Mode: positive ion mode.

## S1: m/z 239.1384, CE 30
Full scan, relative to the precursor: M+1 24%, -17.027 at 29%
59.0502(48) <C3H7O+>, 89.0607(100), 95.0863(29) <C7H11+>, 103.0392(17) <C4H7O3+>, 105.0342(72) <C7H5O+>, 109.1025(18) <C8H13+>, 133.0851(29), 163.0758(74) <C10H11O2+ loss of C2H8N2O>, 193.0857(17) <C11H13O3+ loss of CH6N2>, 224.9652(42)
ID: C12H19N2O3+; most likely C12H15NO3 as [M+NH4]+. No structure assigned. Retention 398 s.
Chance of each structure for C12H15NO3 [M+NH4]+: Carbofuran, CNC(=O)Oc1cccc2c1OC(C)(C)C2: 0.34 | other: 0.66

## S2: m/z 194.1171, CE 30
58.0659(2), 76.0401(95) <C2H6NO2+>, 91.0551(100) <C7H7+>, 92.0579(4), 103.9397(1), 120.0814(2), 135.0445(3), 147.9659(3), 176.1426(3), 194.1179(14) <precursor>
ID: The ion is C11H16NO2+. Retention 401 s.

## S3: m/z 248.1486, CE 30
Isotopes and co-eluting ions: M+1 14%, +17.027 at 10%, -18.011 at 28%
58.0660(19), 86.0970(30), 103.0392(34) <C4H7O3+>, 111.0444(26) <C6H7O2+>, 113.0603(33) <C6H9O2+>, 129.0913(59) <C7H13O2+>, 171.0648(100) <C8H11O4+ loss of C3H11NO>, 177.0910(54) <C11H13O2+ loss of H9NO3>, 195.1010(76), 213.1117(38)
ID: The ion is C11H22NO5+. Retention 411 s.

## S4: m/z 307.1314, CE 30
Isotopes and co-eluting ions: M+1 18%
86.0970(11) <C5H12N+>, 102.0377(10) <C4H8NS+>, 111.0444(3), 131.0171(6) <C5H7O2S+>, 132.1019(13) <C6H14NO2+>, 148.0428(100) <C5H10NO2S+>, 261.1270(17) <C11H21N2O3S+ loss of CH2O2>
ID: C12H23N2O5S+; most likely C12H22N2O5S as [M+H]+. No structure assigned. Likely class: Carboxylic acids and derivatives. Retention 412 s.

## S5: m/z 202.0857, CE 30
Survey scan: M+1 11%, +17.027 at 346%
97.0654(2), 114.0553(2), 125.0609(2), 143.0720(3), 144.0443(3), 160.0755(100) <C10H10NO+ loss of C2H2O>, 161.0796(4), 167.1069(2), 170.0609(6) <C11H8NO+ loss of CH4O>, 202.0863(26) <precursor>
ID: The ion is C12H12NO2+. Retention 419 s.

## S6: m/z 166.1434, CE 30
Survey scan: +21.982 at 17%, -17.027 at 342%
59.0502(26) <C3H7O+>, 73.0657(100) <C4H9O+ loss of C3H11NO2>, 84.9604(29), 104.9490(10), 105.9639(6), 106.9640(27), 117.0915(5) <C6H13O2+ loss of CH7NO>, 120.0810(28), 131.1065(6) <C7H15O2+ loss of H2O + NH3>, 149.1178(9) <C7H17O3+ loss of NH3>
ID: C7H20NO3+; most likely C7H16O3 as [M+NH4]+. No structure assigned. Likely class: Organooxygen compounds. Retention 420 s.

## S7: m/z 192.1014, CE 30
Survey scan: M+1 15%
57.0706(6) <C4H9+>, 59.0499(7) <C3H7O+>, 74.0609(100) <C3H8NO+>, 91.0545(17) <C7H7+>, 93.0370(6), 127.9558(7), 145.9671(14), 148.1116(7), 177.9568(10), 192.1021(38) <precursor>
ID: The ion is C11H14NO2+. Likely class: Benzene and substituted derivatives. Retention 423 s.

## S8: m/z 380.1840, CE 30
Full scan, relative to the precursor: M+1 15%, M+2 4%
74.0246(16) <C2H4NO2+>, 75.0271(14) <C3H7S+>, 86.0970(31) <C5H12N+>, 166.0526(100) <C11H6N2+•>, 187.1443(22) <C9H19N2O2+>, 203.1039(9) <C8H15N2O4+>, 215.1385(11), 249.0916(15) <C9H17N2O4S+>, 267.1014(61) <C9H19N2O5S+>, 277.0849(14)
ID: C15H30N3O6S+; most likely C15H29N3O6S as [M+H]+. No structure assigned. Likely class: Polypeptides. Retention 432 s.
Chance of each structure for C15H29N3O6S [M+H]+: CCC(C)C(N)C(=O)NC(C(=O)NC(CCS(C)=O)C(=O)O)C(C)O (in silico): 0.09 | CC(C)CC(N)C(=O)NC(C(=O)NC(CCS(C)=O)C(=O)O)C(C)O (in silico): 0.05 | other: 0.86

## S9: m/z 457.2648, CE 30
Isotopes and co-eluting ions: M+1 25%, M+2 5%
70.0662(67) <C4H8N+>, 86.0969(42) <C5H12N+>, 183.1494(91) <C10H19N2O+>, 184.1529(6), 211.1452(100) <C11H19N2O2+>, 212.1472(7), 247.1300(23) <C10H19N2O5+>, 344.1789(90), 345.1806(6), 457.2678(7) <precursor>
ID: C21H37N4O7+; most likely C21H36N4O7 as [M+H]+. No structure assigned. Retention 433 s.

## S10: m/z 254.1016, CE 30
57.0709(7) <C4H9+>, 71.0863(6) <C5H11+>, 85.1018(3), 88.0402(11) <C3H6NO2+>, 120.0811(100) <C8H10N+>, 121.0847(4), 161.0967(6) <C11H13O+ loss of CH3NO4>, 166.0868(8) <C9H12NO2+ loss of C3H4O3>, 180.0672(6), 208.0969(54) <C11H14NO3+ loss of CH2O2>
ID: C12H16NO5+; most likely C12H15NO5 as [M+H]+. No structure assigned. Likely class: Carboxylic acids and derivatives. Retention 435 s.
Chance of each structure for C12H15NO5 [M+H]+: O=C(NC(Cc1ccccc1)C(=O)O)C(O)CO (in silico): 0.14 | other: 0.86

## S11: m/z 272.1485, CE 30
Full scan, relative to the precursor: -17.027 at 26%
95.0863(13) <C7H11+>, 109.0658(17) <C7H9O+>, 111.0445(74) <C6H7O2+>, 161.0967(16) <C11H13O+>, 167.1069(100) <C10H15O2+>, 191.1059(14), 209.1175(23) <C12H17O3+ loss of CH5NO2>, 219.1011(13), 237.1140(19) <C13H17O4+ loss of H2O + NH3>, 255.1238(27) <C13H19O5+ loss of NH3>
ID: C13H22NO5+; most likely C13H18O5 as [M+NH4]+. No structure assigned. Retention 436 s.

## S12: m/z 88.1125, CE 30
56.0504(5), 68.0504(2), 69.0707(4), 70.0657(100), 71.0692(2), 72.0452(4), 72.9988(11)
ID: Not annotated. Retention 437 s.

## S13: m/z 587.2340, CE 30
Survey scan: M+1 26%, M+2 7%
102.0553(14) <C4H8NO2+>, 120.0810(12) <C8H10N+>, 136.0759(100) <C8H10NO+>, 166.0871(49) <C9H12NO2+>, 202.0865(9) <C12H12NO2+>, 231.1151(29), 265.1168(83), 277.1165(58), 278.1212(8), 293.1126(38)
ID: The ion is C28H35N4O10+. Retention 438 s.

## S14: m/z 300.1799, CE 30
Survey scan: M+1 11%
59.0614(28), 71.0863(29) <C5H11+>, 89.0605(99) <C4H9O2+>, 90.0719(27), 95.0872(27), 111.0444(29) <C6H7O2+>, 133.0866(100) <C6H13O3+>, 153.0078(28), 166.0283(28), 283.1732(40)
ID: The ion is C15H26NO5+. Retention 447 s.

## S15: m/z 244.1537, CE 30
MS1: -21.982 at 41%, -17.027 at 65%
74.0971(28), 97.0655(26) <C6H9O+>, 109.0658(28) <C7H9O+>, 121.1011(37) <C9H13+>, 123.0803(57) <C8H11O+>, 149.0975(31) <C10H13O+ loss of C2H9NO3>, 165.0909(21) <C10H13O2+ loss of C2H9NO2>, 167.1068(100) <C10H15O2+ loss of C2H7NO2>, 179.1062(33), 207.1015(21)
ID: The ion is C12H22NO4+. Retention 453 s.

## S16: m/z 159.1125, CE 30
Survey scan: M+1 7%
70.0294(4), 72.0452(100) <C3H6NO+ loss of C4H9NO>, 72.9379(3), 73.0484(2), 84.9605(2), 95.0864(2), 113.0604(2), 114.0554(48) <C5H8NO2+ loss of C2H7N>, 144.9967(2), 159.1119(27) <precursor>
ID: The ion is C7H15N2O2+. Retention 453 s.

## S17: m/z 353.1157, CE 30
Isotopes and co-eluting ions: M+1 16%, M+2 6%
91.0552(33) <C7H7+>, 128.0527(35) <C6H10NS+>, 136.0761(45) <C8H10NO+>, 144.0293(31) <C5H6NO4+>, 160.0429(38) <C6H10NO2S+>, 172.0425(100) <C7H10NO2S+>, 174.0593(60) <C7H12NO2S+>, 200.0370(43), 217.0638(45), 218.0466(76)
ID: C16H21N2O5S+; most likely C16H20N2O5S as [M+H]+. No structure assigned. Likely class: Carboxylic acids and derivatives. Retention 459 s.
Chance of each structure for C16H20N2O5S [M+H]+: Benzylpenicilloic acid, CC1(C)SC(C(NC(=O)Cc2ccccc2)C(=O)O)NC1C(=O)O: 0.43 | CC1(C)C(C(=O)O)N2C(=O)C(NC(=O)Cc3ccccc3)C2[SH]1O: 0.10 | CC(C)(S)C(NC=C(NC(=O)Cc1ccccc1)C(=O)O)C(=O)O: 0.03 | other: 0.44

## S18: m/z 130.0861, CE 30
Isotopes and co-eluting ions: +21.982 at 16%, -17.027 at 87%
57.0345(13) <C3H5O+ loss of C3H7NO>, 74.0971(4), 84.0455(100) <C4H6NO+ loss of C2H6O>, 85.0482(4), 86.0069(14), 102.9688(2), 113.0602(16) <C6H9O2+ loss of NH3>
ID: The ion is C6H12NO2+. Retention 479 s.

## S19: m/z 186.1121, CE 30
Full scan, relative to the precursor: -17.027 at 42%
57.0346(33) <C3H5O+>, 73.0402(14), 88.0222(26), 89.9407(17), 90.9482(14), 113.0603(100) <C6H9O2+ loss of C3H7NO>, 119.9503(19), 130.0861(96), 141.0914(13) <C8H13O2+ loss of CH3NO>, 169.0851(13)
ID: The ion is C9H16NO3+. Retention 480 s.

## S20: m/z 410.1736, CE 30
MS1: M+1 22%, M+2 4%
70.0657(100) <C4H8N+>, 153.1028(41) <C8H13N2O+>, 181.0982(30) <C9H13N2O2+>, 245.0947(49) <C16H11N3+•>, 249.1248(34) <C13H17N2O3+>, 277.1201(9) <C14H17N2O4+>, 297.2625(10), 313.1204(31) <C17H17N2O4+ loss of C2H11NOS>, 346.1745(18), 410.1760(13) <precursor>
ID: C19H28N3O5S+; most likely C19H27N3O5S as [M+H]+. No structure assigned. Likely class: Polypeptides. Retention 486 s.
Chance of each structure for C19H27N3O5S [M+H]+: CS(=O)CCC(NC(=O)C1CCCN1)C(=O)NC(Cc1ccccc1)C(=O)O (in silico): 0.22 | other: 0.78

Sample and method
Organism or sample type: Homo sapiens
Mass spectrometer: Agilent 6545 QTOF
Preparation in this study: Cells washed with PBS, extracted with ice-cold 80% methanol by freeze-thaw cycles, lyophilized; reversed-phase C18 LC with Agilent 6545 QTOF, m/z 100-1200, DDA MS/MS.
This injection: material: breast cancer cells; extract: 80% methanol; genotype: KDM2B knockdown (shKDM2B); strain: MDA-MB-231; chromatography: Reversed phase; Agilent InfityLab Poroshell 120 SB-C18 (100 x 2.1mm, 2.7um)
Title: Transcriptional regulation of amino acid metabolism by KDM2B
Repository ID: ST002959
